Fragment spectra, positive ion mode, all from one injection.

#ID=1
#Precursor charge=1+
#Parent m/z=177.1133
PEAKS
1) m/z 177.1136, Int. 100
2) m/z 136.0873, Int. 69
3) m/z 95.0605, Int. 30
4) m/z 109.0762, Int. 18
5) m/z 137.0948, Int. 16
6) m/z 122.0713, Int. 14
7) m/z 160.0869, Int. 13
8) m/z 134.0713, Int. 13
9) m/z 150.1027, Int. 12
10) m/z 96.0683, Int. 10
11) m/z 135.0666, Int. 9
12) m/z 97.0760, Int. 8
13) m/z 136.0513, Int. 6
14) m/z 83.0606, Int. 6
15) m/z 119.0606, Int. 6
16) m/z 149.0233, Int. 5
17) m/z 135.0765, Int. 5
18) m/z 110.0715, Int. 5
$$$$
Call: Peaks explained: 136.0873 C7H10N3+, 122.0713 C6H8N3+, 109.0762 C6H9N2+, 95.0605 C5H7N2+. Ion formula C9H13N4+; adduct and structure open. It comes off at 688 s.

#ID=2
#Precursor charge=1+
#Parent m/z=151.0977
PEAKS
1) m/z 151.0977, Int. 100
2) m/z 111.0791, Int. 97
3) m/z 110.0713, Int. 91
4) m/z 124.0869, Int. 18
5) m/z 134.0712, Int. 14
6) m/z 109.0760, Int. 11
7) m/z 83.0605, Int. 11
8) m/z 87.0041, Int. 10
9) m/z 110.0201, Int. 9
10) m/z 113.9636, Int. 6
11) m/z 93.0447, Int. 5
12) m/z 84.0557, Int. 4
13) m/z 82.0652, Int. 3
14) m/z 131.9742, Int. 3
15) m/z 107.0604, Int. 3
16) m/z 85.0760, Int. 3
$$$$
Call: Fragment formulas: 134.0712 C7H8N3+, 124.0869 C6H10N3+, 110.0713 C5H8N3+, 109.0760 C6H9N2+. Ion formula C7H11N4+; adduct and structure open. It comes off at 688 s.

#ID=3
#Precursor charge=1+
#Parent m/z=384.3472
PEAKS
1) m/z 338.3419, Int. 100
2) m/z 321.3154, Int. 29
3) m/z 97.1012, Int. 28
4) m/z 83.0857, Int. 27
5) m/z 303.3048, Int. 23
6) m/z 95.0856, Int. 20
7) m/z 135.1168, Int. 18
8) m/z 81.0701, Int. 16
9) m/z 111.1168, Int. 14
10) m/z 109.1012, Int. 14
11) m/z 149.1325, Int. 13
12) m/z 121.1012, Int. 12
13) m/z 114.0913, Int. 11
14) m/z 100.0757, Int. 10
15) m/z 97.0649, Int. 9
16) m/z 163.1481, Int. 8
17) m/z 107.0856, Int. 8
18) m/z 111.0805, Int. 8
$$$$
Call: Fragments: 338.3419 C22H44NO+, 321.3154 C22H41O+, 97.1012 C7H13+. C23H46NO3+; most likely C23H45NO3 as [M+H]+. No structure assigned. It comes off at 691 s.
Structure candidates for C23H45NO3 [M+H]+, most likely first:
- 23-amino-23-oxotricosanoic acid, NC(=O)CCCCCCCCCCCCCCCCCCCCCC(=O)O, p=0.14
- none of these, p=0.86

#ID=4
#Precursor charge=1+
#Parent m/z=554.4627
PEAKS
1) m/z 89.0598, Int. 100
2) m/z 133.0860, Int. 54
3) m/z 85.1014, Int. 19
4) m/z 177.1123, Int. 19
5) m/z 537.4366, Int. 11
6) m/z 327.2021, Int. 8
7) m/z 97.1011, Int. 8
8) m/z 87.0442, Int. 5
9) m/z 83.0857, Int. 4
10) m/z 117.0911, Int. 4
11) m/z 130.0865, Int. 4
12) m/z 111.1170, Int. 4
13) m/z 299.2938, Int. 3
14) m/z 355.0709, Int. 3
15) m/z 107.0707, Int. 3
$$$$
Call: Assigned ions: 537.4366 C29H61O8+, 85.1014 C6H13+. Level 3: related to the [M+NH4]+ ion of Polidocanol, CCCCCCCCCCCCOCCOCCOCCOCCOCCOCCOCCOCCOCCO, with -CH2O2 (-46.0055 Da). Likely C29H60O8, observed as [M+NH4]+. Treat the relationship as a lead only. It comes off at 696 s.

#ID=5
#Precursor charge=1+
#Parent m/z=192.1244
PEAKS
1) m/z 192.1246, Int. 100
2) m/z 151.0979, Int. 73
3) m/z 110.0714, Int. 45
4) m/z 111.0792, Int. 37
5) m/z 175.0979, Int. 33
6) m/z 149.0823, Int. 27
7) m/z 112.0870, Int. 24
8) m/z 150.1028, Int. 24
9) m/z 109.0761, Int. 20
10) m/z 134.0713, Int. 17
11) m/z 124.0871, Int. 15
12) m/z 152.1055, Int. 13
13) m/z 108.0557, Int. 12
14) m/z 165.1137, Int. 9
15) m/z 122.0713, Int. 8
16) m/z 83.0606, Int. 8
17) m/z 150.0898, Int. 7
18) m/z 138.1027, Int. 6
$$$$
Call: Main product ions: 151.0979 C7H11N4+, 110.0714 C5H8N3+. Ion formula C9H14N5+; adduct and structure open. It comes off at 699 s.

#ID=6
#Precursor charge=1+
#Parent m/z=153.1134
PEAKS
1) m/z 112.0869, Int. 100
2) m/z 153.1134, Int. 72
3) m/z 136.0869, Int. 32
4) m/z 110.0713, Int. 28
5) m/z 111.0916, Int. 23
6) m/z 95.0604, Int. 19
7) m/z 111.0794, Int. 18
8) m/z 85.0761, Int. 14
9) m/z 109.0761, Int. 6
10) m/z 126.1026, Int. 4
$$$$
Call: Ion formula C7H13N4+; adduct and structure open. It comes off at 707 s.

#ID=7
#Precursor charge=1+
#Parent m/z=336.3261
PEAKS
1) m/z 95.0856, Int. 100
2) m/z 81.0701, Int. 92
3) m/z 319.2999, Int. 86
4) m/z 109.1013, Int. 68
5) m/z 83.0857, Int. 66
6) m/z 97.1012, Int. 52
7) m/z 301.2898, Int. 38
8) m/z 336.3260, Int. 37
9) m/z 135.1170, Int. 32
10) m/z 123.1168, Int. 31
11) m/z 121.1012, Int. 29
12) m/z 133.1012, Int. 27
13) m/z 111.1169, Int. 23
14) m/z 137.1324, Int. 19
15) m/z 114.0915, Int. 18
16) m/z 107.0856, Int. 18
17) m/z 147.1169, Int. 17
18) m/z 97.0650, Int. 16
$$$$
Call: Fragment formulas: 95.0856 C7H11+, 81.0701 C6H9+. C22H42NO+; most likely C22H41NO as [M+H]+. No structure assigned. It comes off at 709 s.

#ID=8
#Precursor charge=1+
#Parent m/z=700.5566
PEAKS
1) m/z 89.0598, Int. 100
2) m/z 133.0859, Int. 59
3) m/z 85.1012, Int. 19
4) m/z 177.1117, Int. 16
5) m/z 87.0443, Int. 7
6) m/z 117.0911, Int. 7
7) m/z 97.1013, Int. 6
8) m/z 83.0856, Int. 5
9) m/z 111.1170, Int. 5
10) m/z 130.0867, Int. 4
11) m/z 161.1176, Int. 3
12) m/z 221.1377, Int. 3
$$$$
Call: Assigned ions: 177.1117 C8H17O4+, 133.0859 C6H13O3+, 89.0598 C4H9O2+, 85.1012 C6H13+. C36H78NO11+; most likely C36H74O11 as [M+NH4]+. No structure assigned. It comes off at 710 s.
Structure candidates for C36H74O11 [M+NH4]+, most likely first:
- CCCCCCCCCCCCCCCCOCCOCCOCCOCCOCCOCCOCCOCCOCCOCCO, p=0.50
- none of these, p=0.50

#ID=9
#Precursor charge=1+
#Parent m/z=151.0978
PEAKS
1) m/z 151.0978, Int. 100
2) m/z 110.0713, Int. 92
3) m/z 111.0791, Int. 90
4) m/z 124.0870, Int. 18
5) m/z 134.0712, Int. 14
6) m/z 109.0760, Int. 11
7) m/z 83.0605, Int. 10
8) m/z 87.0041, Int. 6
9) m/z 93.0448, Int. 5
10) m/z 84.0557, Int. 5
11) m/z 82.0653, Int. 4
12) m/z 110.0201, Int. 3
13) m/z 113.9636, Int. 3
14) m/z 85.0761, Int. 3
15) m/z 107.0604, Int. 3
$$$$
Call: Ion formula C7H11N4+; adduct and structure open. It comes off at 716 s.

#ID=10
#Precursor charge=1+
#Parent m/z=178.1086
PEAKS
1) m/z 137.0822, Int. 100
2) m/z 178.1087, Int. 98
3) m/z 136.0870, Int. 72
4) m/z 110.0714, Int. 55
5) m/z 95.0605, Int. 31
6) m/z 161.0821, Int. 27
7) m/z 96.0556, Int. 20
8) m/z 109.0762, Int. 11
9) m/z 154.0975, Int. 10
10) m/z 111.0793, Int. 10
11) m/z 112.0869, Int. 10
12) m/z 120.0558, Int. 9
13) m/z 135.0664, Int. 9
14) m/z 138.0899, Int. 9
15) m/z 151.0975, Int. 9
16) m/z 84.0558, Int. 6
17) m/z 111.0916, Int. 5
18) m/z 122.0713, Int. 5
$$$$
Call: Assigned ions: 137.0822 C6H9N4+, 136.0870 C7H10N3+. Ion formula C8H12N5+; adduct and structure open. It comes off at 717 s.

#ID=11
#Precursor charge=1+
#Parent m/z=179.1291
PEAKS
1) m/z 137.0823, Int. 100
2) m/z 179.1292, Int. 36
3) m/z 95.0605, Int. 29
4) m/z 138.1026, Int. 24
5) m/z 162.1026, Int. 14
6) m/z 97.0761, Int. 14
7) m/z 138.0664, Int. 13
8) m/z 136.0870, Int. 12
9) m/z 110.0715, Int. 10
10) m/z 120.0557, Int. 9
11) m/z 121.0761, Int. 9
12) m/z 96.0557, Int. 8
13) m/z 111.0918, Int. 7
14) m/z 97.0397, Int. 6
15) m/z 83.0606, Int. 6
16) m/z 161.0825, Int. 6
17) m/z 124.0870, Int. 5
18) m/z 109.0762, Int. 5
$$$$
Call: Assigned ions: 162.1026 C9H12N3+, 138.1026 C7H12N3+, 137.0823 C6H9N4+, 136.0870 C7H10N3+, 97.0761 C5H9N2+, 95.0605 C5H7N2+. Ion formula C9H15N4+; adduct and structure open. It comes off at 719 s.

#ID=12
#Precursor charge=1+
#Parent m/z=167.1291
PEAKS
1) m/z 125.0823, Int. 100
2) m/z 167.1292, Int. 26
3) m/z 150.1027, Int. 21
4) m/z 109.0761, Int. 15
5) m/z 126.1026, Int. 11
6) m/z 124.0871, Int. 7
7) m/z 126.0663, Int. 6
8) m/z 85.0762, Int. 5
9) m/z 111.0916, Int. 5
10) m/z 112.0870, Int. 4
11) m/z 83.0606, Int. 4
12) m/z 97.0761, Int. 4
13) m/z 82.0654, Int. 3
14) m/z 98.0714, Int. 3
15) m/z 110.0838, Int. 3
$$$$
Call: Fragments: 150.1027 C8H12N3+, 126.1026 C6H12N3+, 125.0823 C5H9N4+, 109.0761 C6H9N2+. C8H15N4+; most likely C8H14N4 as [M+H]+. No structure assigned. It comes off at 719 s.

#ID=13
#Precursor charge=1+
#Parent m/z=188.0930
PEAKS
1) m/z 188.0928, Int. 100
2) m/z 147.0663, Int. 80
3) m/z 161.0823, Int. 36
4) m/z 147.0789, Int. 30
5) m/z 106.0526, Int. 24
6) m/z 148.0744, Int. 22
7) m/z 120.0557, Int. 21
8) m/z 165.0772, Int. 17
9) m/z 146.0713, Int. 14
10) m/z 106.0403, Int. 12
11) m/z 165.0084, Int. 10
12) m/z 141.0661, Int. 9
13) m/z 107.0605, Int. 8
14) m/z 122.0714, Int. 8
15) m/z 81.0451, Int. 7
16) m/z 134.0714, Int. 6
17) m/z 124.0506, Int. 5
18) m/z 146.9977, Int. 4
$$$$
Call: Peaks explained: 161.0823 C8H9N4+, 147.0663 C7H7N4+, 146.0713 C8H8N3+, 120.0557 C6H6N3+, 107.0605 C6H7N2+, 106.0403 C5H4N3+. Ion formula C9H10N5+; adduct and structure open. It comes off at 721 s.

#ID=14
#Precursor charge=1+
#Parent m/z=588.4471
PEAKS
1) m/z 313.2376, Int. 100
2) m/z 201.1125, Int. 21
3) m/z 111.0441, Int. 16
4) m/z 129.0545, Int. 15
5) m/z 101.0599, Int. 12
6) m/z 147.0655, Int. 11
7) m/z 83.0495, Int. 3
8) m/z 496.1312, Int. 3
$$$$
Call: Main product ions: 313.2376 C18H33O4+, 201.1125 C10H17O4+. C32H62NO8+; most likely C32H58O8 as [M+NH4]+. No structure assigned. It comes off at 721 s.

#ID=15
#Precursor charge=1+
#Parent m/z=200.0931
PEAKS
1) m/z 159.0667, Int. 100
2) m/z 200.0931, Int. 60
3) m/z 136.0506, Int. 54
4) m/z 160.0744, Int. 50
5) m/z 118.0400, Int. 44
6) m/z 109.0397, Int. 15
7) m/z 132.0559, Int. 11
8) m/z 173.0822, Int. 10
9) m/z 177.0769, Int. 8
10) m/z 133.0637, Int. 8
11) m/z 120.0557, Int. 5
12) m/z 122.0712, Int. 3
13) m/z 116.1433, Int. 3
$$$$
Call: Assigned ions: 173.0822 C9H9N4+, 159.0667 C8H7N4+, 132.0559 C7H6N3+, 120.0557 C6H6N3+, 118.0400 C6H4N3+. Ion formula C10H10N5+; adduct and structure open. It comes off at 722 s.

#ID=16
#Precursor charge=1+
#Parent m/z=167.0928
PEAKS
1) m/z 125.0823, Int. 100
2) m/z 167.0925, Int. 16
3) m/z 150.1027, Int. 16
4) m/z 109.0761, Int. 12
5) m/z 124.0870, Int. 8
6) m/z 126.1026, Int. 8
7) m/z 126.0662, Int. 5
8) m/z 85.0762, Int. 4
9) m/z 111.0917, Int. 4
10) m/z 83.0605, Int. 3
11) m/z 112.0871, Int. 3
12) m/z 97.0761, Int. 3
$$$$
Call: Assigned ions: 125.0823 C5H9N4+, 109.0761 C6H9N2+. C7H11N4O+; most likely C7H10N4O as [M+H]+. No structure assigned. It comes off at 722 s.
Structure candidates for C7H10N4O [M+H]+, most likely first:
- CC(=O)Nc1nc(C)nc(C)n1 (in silico), p=0.06
- CC(=O)Nc1nnc(C)c(C)n1 (in silico), p=0.05
- N-[6-(methylamino)pyrimidin-4-yl]acetamide, CNc1cc(NC(C)=O)ncn1, p=0.04
- none of these, p=0.85

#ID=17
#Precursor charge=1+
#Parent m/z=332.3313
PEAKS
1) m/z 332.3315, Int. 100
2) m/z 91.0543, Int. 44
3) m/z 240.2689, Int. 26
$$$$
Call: Assigned ions: 240.2689 C16H34N+, 91.0543 C7H7+. Ion formula C23H42N+; adduct and structure open. Class: Benzene and substituted derivatives. It comes off at 725 s.

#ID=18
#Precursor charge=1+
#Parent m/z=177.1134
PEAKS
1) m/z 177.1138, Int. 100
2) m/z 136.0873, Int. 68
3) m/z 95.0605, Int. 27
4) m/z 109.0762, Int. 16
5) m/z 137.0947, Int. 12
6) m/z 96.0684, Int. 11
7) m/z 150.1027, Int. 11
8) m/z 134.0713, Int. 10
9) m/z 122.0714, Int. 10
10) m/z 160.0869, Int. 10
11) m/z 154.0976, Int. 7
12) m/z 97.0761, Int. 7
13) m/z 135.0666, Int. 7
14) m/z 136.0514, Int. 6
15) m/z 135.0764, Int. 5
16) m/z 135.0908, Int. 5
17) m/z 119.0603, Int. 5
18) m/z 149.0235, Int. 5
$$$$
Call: Peaks explained: 136.0873 C7H10N3+, 109.0762 C6H9N2+, 95.0605 C5H7N2+. Ion formula C9H13N4+; adduct and structure open. It comes off at 727 s.

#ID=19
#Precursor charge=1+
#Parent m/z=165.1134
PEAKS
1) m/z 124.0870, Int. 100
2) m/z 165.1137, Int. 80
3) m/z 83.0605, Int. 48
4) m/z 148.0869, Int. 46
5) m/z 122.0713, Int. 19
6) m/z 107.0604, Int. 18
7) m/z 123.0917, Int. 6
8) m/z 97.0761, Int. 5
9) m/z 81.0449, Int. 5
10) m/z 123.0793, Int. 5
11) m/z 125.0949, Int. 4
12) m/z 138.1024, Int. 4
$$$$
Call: Assigned ions: 148.0869 C8H10N3+, 124.0870 C6H10N3+, 83.0605 C4H7N2+. Ion formula C8H13N4+; adduct and structure open. It comes off at 747 s.

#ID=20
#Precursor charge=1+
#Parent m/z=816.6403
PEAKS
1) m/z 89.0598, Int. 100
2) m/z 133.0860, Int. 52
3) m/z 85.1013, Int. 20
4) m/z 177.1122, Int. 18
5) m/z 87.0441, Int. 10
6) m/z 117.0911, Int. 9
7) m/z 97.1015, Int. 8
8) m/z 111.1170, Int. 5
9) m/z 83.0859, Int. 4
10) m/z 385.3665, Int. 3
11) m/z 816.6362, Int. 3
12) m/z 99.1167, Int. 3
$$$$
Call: Peaks explained: 177.1122 C8H17O4+, 133.0860 C6H13O3+, 117.0911 C6H13O2+, 89.0598 C4H9O2+, 87.0441 C4H7O2+, 85.1013 C6H13+. C42H90NO13+; most likely C42H86O13 as [M+NH4]+. No structure assigned. It comes off at 751 s.
Structure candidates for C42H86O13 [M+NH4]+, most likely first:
- CCCCCCCCCCCCCCCCCCOCCOCCOCCOCCOCCOCCOCCOCCOCCOCCOCCOCCO, p=0.30
- none of these, p=0.70

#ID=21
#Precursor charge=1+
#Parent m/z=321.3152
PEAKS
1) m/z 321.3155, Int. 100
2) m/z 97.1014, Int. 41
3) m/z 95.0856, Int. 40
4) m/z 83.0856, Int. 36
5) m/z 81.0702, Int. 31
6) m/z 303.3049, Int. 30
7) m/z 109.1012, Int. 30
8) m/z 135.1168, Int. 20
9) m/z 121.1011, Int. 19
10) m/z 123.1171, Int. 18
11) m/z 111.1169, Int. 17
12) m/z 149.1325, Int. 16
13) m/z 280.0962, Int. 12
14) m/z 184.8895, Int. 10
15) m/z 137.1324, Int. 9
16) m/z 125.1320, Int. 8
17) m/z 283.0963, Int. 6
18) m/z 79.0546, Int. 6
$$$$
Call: Peaks explained: 97.1014 C7H13+, 95.0856 C7H11+, 83.0856 C6H11+. Ion formula C22H41O+; adduct and structure open. Class: Fatty Acyls. It comes off at 752 s.

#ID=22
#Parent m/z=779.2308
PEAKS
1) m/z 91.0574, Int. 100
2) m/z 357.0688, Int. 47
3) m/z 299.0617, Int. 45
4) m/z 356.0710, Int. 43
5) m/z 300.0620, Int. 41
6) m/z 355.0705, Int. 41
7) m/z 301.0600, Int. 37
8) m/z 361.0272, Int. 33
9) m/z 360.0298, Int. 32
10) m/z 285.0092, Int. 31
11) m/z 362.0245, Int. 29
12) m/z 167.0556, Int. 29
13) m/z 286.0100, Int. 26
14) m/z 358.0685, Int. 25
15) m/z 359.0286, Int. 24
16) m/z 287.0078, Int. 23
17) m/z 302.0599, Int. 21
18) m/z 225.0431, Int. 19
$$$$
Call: No confident match or formula. It comes off at 759 s.

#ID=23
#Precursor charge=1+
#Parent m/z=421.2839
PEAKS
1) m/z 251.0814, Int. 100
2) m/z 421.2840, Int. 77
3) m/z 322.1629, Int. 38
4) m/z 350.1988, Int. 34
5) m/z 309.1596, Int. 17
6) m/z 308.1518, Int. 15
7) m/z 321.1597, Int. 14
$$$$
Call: Peaks explained: 321.1597 C20H21N2O2+, 309.1596 C19H21N2O2+, 251.0814 C15H11N2O2+. C27H37N2O2+; most likely C27H36N2O2 as [M+H]+. No structure assigned. It comes off at 761 s.
Structure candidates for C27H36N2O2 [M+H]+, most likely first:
- 1-(2-ethylhexylamino)-4-(pentylamino)anthracene-9,10-dione, CCCCCNc1ccc(NCC(CC)CCCC)c2c1C(=O)c1ccccc1C2=O, p=0.10
- CCCCCCCCNc1ccc(NCCCCC)c2c1C(=O)c1ccccc1C2=O (in silico), p=0.09
- CCCCC(CC)CNc1ccc(NCCC(C)C)c2c1C(=O)c1ccccc1C2=O, p=0.09
- none of these, p=0.72

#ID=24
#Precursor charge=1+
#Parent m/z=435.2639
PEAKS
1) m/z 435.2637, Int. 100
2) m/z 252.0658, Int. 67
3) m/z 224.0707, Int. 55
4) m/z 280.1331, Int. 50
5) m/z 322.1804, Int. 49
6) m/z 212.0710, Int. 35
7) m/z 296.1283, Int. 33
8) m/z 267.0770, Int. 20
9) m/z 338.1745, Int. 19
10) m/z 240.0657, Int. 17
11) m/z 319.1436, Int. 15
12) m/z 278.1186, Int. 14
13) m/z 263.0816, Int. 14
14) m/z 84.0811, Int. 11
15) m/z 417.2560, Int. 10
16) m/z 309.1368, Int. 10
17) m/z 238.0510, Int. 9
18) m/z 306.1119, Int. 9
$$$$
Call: Formula C27H34N2O3 ([M+H]+), rings plus double bonds: 12. No structure assigned. It comes off at 762 s.

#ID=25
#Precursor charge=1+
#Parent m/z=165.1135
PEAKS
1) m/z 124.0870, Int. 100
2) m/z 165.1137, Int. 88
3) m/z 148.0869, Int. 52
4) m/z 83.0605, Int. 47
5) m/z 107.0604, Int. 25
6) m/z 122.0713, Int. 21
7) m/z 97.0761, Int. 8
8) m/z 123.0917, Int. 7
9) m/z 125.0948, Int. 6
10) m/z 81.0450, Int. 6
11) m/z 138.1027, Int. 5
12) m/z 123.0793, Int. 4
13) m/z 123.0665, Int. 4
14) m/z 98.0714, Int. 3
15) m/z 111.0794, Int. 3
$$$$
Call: Assigned ions: 148.0869 C8H10N3+, 124.0870 C6H10N3+, 122.0713 C6H8N3+, 107.0604 C6H7N2+, 97.0761 C5H9N2+, 83.0605 C4H7N2+. Ion formula C8H13N4+; adduct and structure open. It comes off at 771 s.

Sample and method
Source given for the study: environmental samples
Acquired on: Q Exactive
Preparation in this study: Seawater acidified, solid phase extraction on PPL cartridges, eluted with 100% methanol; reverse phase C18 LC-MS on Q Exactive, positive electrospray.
Extract: solid phase extraction (PPL), methanol
Method: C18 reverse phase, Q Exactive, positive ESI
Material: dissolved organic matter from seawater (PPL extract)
Project: Lab ETNP 2017 and 2018
MassIVE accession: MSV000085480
